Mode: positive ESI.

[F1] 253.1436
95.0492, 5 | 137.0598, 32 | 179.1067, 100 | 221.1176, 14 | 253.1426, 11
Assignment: Likely formula C14H20O4 ([M+H]+, ion C14H21O4+). Estimated probability 0.90. It comes off at 9.7 min.
Peak formulas, by exact mass: 95.0492 C6H7O+ | 137.0598 C8H9O2+ | 179.1067 C11H15O2+ (C3H6O2 lost) | 221.1176 C13H17O3+ (CH4O lost) | 253.1426 C14H21O4+ precursor

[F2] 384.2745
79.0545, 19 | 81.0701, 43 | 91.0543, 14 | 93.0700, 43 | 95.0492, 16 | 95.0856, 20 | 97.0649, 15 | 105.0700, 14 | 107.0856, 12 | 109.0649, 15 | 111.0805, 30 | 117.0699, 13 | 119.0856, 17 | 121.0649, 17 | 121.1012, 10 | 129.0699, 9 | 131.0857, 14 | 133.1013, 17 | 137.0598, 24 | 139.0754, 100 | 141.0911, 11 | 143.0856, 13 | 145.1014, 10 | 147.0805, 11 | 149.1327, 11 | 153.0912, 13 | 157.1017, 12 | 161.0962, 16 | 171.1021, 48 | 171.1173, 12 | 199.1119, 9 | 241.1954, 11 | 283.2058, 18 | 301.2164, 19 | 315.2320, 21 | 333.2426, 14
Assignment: Composition C21H38NO5+; not identified further. Estimated probability 0.98. It comes off at 9.6 min.
Peak formulas, by exact mass: 79.0545 C6H7+ | 81.0701 C6H9+ | 91.0543 C7H7+ | 93.0700 C7H9+ | 95.0492 C6H7O+ | 95.0856 C7H11+ | 97.0649 C6H9O+ | 105.0700 C8H9+ | 107.0856 C8H11+ | 109.0649 C7H9O+ | 111.0805 C7H11O+ | 117.0699 C9H9+ | 119.0856 C9H11+ | 121.0649 C8H9O+ | 121.1012 C9H13+ | 129.0699 C10H9+ | 131.0857 C10H11+ | 133.1013 C10H13+ | 137.0598 C8H9O2+ | 139.0754 C8H11O2+ | 141.0911 C8H13O2+ | 143.0856 C11H11+ | 145.1014 C11H13+ | 147.0805 C10H11O+ | 149.1327 C11H17+ | 153.0912 C9H13O2+ | 157.1017 C12H13+ | 161.0962 C11H13O+ | 171.1021 C9H15O3+ | 171.1173 C13H15+ | 199.1119 C14H15O+ | 241.1954 C18H25+ | 283.2058 C20H27O+ | 301.2164 C20H29O2+ (CH9NO3 lost)

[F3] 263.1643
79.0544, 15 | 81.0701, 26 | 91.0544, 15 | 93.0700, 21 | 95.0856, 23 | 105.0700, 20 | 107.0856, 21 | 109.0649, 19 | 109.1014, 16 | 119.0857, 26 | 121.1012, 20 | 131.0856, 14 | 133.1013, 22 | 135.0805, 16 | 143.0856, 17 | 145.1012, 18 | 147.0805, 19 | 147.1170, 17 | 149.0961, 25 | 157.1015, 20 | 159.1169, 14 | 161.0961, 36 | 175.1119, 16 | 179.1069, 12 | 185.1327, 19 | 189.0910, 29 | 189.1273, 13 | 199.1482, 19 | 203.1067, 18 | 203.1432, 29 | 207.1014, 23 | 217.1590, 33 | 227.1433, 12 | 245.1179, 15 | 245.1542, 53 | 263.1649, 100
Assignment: Composition C16H23O3+; not identified further. Estimated probability 1.00. It comes off at 9.5 min.
Peak formulas, by exact mass: 79.0544 C6H7+ | 81.0701 C6H9+ | 91.0544 C7H7+ | 93.0700 C7H9+ | 95.0856 C7H11+ | 105.0700 C8H9+ | 107.0856 C8H11+ | 109.0649 C7H9O+ | 109.1014 C8H13+ | 119.0857 C9H11+ | 121.1012 C9H13+ | 131.0856 C10H11+ | 133.1013 C10H13+ | 135.0805 C9H11O+ | 143.0856 C11H11+ | 145.1012 C11H13+ | 147.0805 C10H11O+ | 147.1170 C11H15+ | 149.0961 C10H13O+ | 157.1015 C12H13+ | 159.1169 C12H15+ | 161.0961 C11H13O+ | 175.1119 C12H15O+ (C4H8O2 lost) | 179.1069 C11H15O2+ (C5H8O lost) | 185.1327 C14H17+ (C2H6O3 lost) | 189.0910 C12H13O2+ (C4H10O lost) | 189.1273 C13H17O+ (C3H6O2 lost) | 199.1482 C15H19+ (CH2O2 + H2O lost) | 203.1067 C13H15O2+ (C3H8O lost) | 203.1432 C14H19O+ (C2H4O2 lost) | 207.1014 C12H15O3+ (C4H8 lost) | 217.1590 C15H21O+ (CH2O2 lost) | 227.1433 C16H19O+ (2 H2O lost) | 245.1542 C16H21O2+ (H2O lost) | 263.1649 C16H23O3+ precursor

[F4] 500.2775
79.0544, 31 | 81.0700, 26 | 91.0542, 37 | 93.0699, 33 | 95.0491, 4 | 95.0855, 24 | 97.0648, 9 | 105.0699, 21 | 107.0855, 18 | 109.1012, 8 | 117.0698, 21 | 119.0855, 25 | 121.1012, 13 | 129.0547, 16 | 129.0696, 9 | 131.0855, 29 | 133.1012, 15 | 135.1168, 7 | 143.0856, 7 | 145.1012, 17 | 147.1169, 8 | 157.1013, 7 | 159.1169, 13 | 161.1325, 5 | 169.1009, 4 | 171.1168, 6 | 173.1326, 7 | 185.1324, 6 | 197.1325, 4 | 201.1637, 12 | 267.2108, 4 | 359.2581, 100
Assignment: [M+H]+ of LPE 20:5, C25H42NO7P (rule-based lipid annotation). It comes off at 9.7 min.
Peak formulas, by exact mass: 79.0544 C6H7+ | 81.0700 C6H9+ | 91.0542 C7H7+ | 93.0699 C7H9+ | 95.0491 C6H7O+ | 95.0855 C7H11+ | 97.0648 C6H9O+ | 105.0699 C8H9+ | 107.0855 C8H11+ | 109.1012 C8H13+ | 117.0698 C9H9+ | 119.0855 C9H11+ | 121.1012 C9H13+ | 129.0547 C6H9O3+ | 129.0696 C10H9+ | 131.0855 C10H11+ | 133.1012 C10H13+ | 135.1168 C10H15+ | 143.0856 C11H11+ | 145.1012 C11H13+ | 147.1169 C11H15+ | 157.1013 C12H13+ | 159.1169 C12H15+ | 161.1325 C12H17+ | 169.1009 C13H13+ | 171.1168 C13H15+ | 173.1326 C13H17+ | 185.1324 C14H17+ | 197.1325 C15H17+ | 201.1637 C15H21+ | 267.2108 C20H27+ | 359.2581 C23H35O3+

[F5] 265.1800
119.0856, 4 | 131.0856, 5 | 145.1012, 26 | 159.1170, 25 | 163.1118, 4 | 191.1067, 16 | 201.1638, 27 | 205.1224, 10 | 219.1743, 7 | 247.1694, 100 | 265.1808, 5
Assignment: Composition C16H25O3+; not identified further. Estimated probability 1.00. It comes off at 9.6 min.
Peak formulas, by exact mass: 119.0856 C9H11+ | 131.0856 C10H11+ | 145.1012 C11H13+ | 159.1170 C12H15+ | 163.1118 C11H15O+ | 191.1067 C12H15O2+ (C4H10O lost) | 201.1638 C15H21+ (CH2O2 + H2O lost) | 205.1224 C13H17O2+ (C3H8O lost) | 219.1743 C15H23O+ (CH2O2 lost) | 247.1694 C16H23O2+ (H2O lost) | 265.1808 C16H25O3+ precursor

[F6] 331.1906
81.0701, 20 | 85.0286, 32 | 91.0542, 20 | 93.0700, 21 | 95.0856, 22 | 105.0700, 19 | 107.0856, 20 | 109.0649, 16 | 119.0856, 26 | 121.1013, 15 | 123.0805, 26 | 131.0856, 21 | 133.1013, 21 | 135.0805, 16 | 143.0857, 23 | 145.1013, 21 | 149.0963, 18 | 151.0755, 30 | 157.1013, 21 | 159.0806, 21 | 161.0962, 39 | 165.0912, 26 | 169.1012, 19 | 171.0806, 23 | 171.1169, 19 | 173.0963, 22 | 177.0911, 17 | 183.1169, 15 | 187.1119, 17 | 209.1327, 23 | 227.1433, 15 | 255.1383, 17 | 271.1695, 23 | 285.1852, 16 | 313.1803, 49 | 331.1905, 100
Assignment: Composition C20H27O4+; not identified further. Estimated probability 1.00. It comes off at 9.6 min.
Peak formulas, by exact mass: 81.0701 C6H9+ | 85.0286 C4H5O2+ | 91.0542 C7H7+ | 93.0700 C7H9+ | 95.0856 C7H11+ | 105.0700 C8H9+ | 107.0856 C8H11+ | 109.0649 C7H9O+ | 119.0856 C9H11+ | 121.1013 C9H13+ | 123.0805 C8H11O+ | 131.0856 C10H11+ | 133.1013 C10H13+ | 135.0805 C9H11O+ | 143.0857 C11H11+ | 145.1013 C11H13+ | 149.0963 C10H13O+ | 151.0755 C9H11O2+ | 157.1013 C12H13+ | 159.0806 C11H11O+ | 161.0962 C11H13O+ | 165.0912 C10H13O2+ | 169.1012 C13H13+ | 171.0806 C12H11O+ | 171.1169 C13H15+ | 173.0963 C12H13O+ | 177.0911 C11H13O2+ | 183.1169 C14H15+ | 187.1119 C13H15O+ | 209.1327 C16H17+ | 227.1433 C16H19O+ | 255.1383 C17H19O2+ (C3H8O2 lost) | 271.1695 C18H23O2+ (C2H4O2 lost) | 285.1852 C19H25O2+ (CH2O2 lost) | 313.1803 C20H25O3+ (H2O lost) | 331.1905 C20H27O4+ precursor

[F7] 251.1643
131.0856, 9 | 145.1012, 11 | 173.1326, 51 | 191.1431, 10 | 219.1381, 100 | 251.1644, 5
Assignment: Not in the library, but it fragments like Methyl jasmonate (CCC=CCC1C(=O)CCC1CC(=O)OC) offset by +26.0157 = +C2H2. So [M+H]+ of C15H22O3. The scaffold is a hypothesis. It comes off at 9.7 min.
Peak formulas, by exact mass: 131.0856 C10H11+ | 145.1012 C11H13+ | 173.1326 C13H17+ (C2H6O3 lost) | 191.1431 C13H19O+ (C2H4O2 lost) | 219.1381 C14H19O2+ (CH4O lost) | 251.1644 C15H23O3+ precursor

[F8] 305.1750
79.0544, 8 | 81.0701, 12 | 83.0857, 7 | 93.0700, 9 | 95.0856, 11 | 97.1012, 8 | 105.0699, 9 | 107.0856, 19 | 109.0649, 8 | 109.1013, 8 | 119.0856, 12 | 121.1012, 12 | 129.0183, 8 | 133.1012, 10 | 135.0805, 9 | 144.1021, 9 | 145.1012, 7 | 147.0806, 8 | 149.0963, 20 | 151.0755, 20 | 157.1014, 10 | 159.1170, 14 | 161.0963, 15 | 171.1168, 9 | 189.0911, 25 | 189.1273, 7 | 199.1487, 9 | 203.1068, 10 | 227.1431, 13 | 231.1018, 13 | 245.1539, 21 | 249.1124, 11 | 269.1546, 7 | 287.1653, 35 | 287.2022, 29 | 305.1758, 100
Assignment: Composition C18H25O4+; not identified further. Estimated probability 1.00. It comes off at 9.5 min.
Peak formulas, by exact mass: 79.0544 C6H7+ | 81.0701 C6H9+ | 83.0857 C6H11+ | 93.0700 C7H9+ | 95.0856 C7H11+ | 97.1012 C7H13+ | 105.0699 C8H9+ | 107.0856 C8H11+ | 109.0649 C7H9O+ | 109.1013 C8H13+ | 119.0856 C9H11+ | 121.1012 C9H13+ | 129.0183 C5H5O4+ | 133.1012 C10H13+ | 135.0805 C9H11O+ | 145.1012 C11H13+ | 147.0806 C10H11O+ | 149.0963 C10H13O+ | 151.0755 C9H11O2+ | 157.1014 C12H13+ | 159.1170 C12H15+ | 161.0963 C11H13O+ | 171.1168 C13H15+ | 189.0911 C12H13O2+ | 189.1273 C13H17O+ | 199.1487 C15H19+ | 203.1068 C13H15O2+ | 227.1431 C16H19O+ (C2H6O3 lost) | 231.1018 C14H15O3+ (C4H10O lost) | 245.1539 C16H21O2+ (C2H4O2 lost) | 249.1124 C14H17O4+ (C4H8 lost) | 269.1546 C18H21O2+ (2 H2O lost) | 287.1653 C18H23O3+ (H2O lost) | 305.1758 C18H25O4+ precursor

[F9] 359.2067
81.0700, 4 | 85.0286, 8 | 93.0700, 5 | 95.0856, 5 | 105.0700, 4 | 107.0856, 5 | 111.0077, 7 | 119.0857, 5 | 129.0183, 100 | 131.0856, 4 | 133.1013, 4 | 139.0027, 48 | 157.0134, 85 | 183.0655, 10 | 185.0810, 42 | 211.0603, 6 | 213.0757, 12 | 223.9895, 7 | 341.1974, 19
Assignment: Likely formula C18H30O7 ([M+H]+, ion C18H31O7+). Likely class: Carboxylic acids and derivatives. Estimated probability 0.90. It comes off at 9.5 min.
Peak formulas, by exact mass: 81.0700 C6H9+ | 85.0286 C4H5O2+ | 93.0700 C7H9+ | 95.0856 C7H11+ | 105.0700 C8H9+ | 107.0856 C8H11+ | 111.0077 C5H3O3+ | 119.0857 C9H11+ | 129.0183 C5H5O4+ | 131.0856 C10H11+ | 133.1013 C10H13+ | 157.0134 C6H5O5+ | 183.0655 C9H11O4+ | 185.0810 C9H13O4+ | 213.0757 C10H13O5+

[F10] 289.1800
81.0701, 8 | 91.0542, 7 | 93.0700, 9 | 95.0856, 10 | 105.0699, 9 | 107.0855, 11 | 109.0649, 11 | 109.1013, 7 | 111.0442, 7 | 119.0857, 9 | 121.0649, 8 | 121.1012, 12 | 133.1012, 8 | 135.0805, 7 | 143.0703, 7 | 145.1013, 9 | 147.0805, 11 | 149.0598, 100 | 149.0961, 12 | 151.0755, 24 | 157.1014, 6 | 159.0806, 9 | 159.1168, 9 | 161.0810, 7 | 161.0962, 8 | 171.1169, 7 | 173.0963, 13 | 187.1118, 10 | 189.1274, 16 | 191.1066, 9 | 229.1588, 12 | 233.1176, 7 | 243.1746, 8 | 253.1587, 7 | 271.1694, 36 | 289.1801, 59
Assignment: Composition C18H25O3+; not identified further. Estimated probability 1.00. It comes off at 9.5 min.
Peak formulas, by exact mass: 81.0701 C6H9+ | 91.0542 C7H7+ | 93.0700 C7H9+ | 95.0856 C7H11+ | 105.0699 C8H9+ | 107.0855 C8H11+ | 109.0649 C7H9O+ | 109.1013 C8H13+ | 111.0442 C6H7O2+ | 119.0857 C9H11+ | 121.0649 C8H9O+ | 121.1012 C9H13+ | 133.1012 C10H13+ | 135.0805 C9H11O+ | 143.0703 C7H11O3+ | 145.1013 C11H13+ | 147.0805 C10H11O+ | 149.0598 C9H9O2+ | 149.0961 C10H13O+ | 151.0755 C9H11O2+ | 157.1014 C12H13+ | 159.0806 C11H11O+ | 159.1168 C12H15+ | 161.0962 C11H13O+ | 171.1169 C13H15+ | 173.0963 C12H13O+ | 187.1118 C13H15O+ | 189.1274 C13H17O+ | 191.1066 C12H15O2+ (C6H10O lost) | 229.1588 C16H21O+ (C2H4O2 lost) | 233.1176 C14H17O3+ (C4H8 lost) | 243.1746 C17H23O+ (CH2O2 lost) | 253.1587 C18H21O+ (2 H2O lost) | 271.1694 C18H23O2+ (H2O lost) | 289.1801 C18H25O3+ precursor

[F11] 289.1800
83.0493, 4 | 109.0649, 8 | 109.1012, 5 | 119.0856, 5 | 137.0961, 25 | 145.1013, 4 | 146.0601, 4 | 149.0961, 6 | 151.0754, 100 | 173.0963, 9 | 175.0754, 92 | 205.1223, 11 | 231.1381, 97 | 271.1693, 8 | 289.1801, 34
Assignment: Composition C18H25O3+; not identified further. May be an in-source fragment. Estimated probability 1.00. It comes off at 9.6 min.
Peak formulas, by exact mass: 83.0493 C5H7O+ | 109.0649 C7H9O+ | 109.1012 C8H13+ | 119.0856 C9H11+ | 137.0961 C9H13O+ | 145.1013 C11H13+ | 149.0961 C10H13O+ | 151.0754 C9H11O2+ | 173.0963 C12H13O+ | 175.0754 C11H11O2+ | 205.1223 C13H17O2+ (C5H8O lost) | 231.1381 C15H19O2+ (C3H6O lost) | 271.1693 C18H23O2+ (H2O lost) | 289.1801 C18H25O3+ precursor

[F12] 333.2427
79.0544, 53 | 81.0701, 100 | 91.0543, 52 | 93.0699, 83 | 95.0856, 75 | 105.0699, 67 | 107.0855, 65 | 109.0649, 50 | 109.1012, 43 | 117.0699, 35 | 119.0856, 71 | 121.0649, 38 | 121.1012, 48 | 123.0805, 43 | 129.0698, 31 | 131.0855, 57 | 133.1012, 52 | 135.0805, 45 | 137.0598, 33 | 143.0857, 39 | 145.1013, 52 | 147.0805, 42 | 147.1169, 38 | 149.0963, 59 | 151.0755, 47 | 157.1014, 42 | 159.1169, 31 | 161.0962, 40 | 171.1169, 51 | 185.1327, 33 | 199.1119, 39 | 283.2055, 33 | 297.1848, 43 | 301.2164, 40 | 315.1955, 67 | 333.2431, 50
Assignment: Composition C21H33O3+; not identified further. Estimated probability 1.00. It comes off at 9.7 min.
Peak formulas, by exact mass: 79.0544 C6H7+ | 81.0701 C6H9+ | 91.0543 C7H7+ | 93.0699 C7H9+ | 95.0856 C7H11+ | 105.0699 C8H9+ | 107.0855 C8H11+ | 109.0649 C7H9O+ | 109.1012 C8H13+ | 117.0699 C9H9+ | 119.0856 C9H11+ | 121.0649 C8H9O+ | 121.1012 C9H13+ | 123.0805 C8H11O+ | 129.0698 C10H9+ | 131.0855 C10H11+ | 133.1012 C10H13+ | 135.0805 C9H11O+ | 137.0598 C8H9O2+ | 143.0857 C11H11+ | 145.1013 C11H13+ | 147.0805 C10H11O+ | 147.1169 C11H15+ | 149.0963 C10H13O+ | 151.0755 C9H11O2+ | 157.1014 C12H13+ | 159.1169 C12H15+ | 161.0962 C11H13O+ | 171.1169 C13H15+ | 185.1327 C14H17+ | 283.2055 C20H27O+ (CH6O2 lost) | 301.2164 C20H29O2+ (CH4O lost) | 333.2431 C21H33O3+ precursor

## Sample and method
Source given for the study: environmental samples
Mass spectrometer: Q Exactive
Preparation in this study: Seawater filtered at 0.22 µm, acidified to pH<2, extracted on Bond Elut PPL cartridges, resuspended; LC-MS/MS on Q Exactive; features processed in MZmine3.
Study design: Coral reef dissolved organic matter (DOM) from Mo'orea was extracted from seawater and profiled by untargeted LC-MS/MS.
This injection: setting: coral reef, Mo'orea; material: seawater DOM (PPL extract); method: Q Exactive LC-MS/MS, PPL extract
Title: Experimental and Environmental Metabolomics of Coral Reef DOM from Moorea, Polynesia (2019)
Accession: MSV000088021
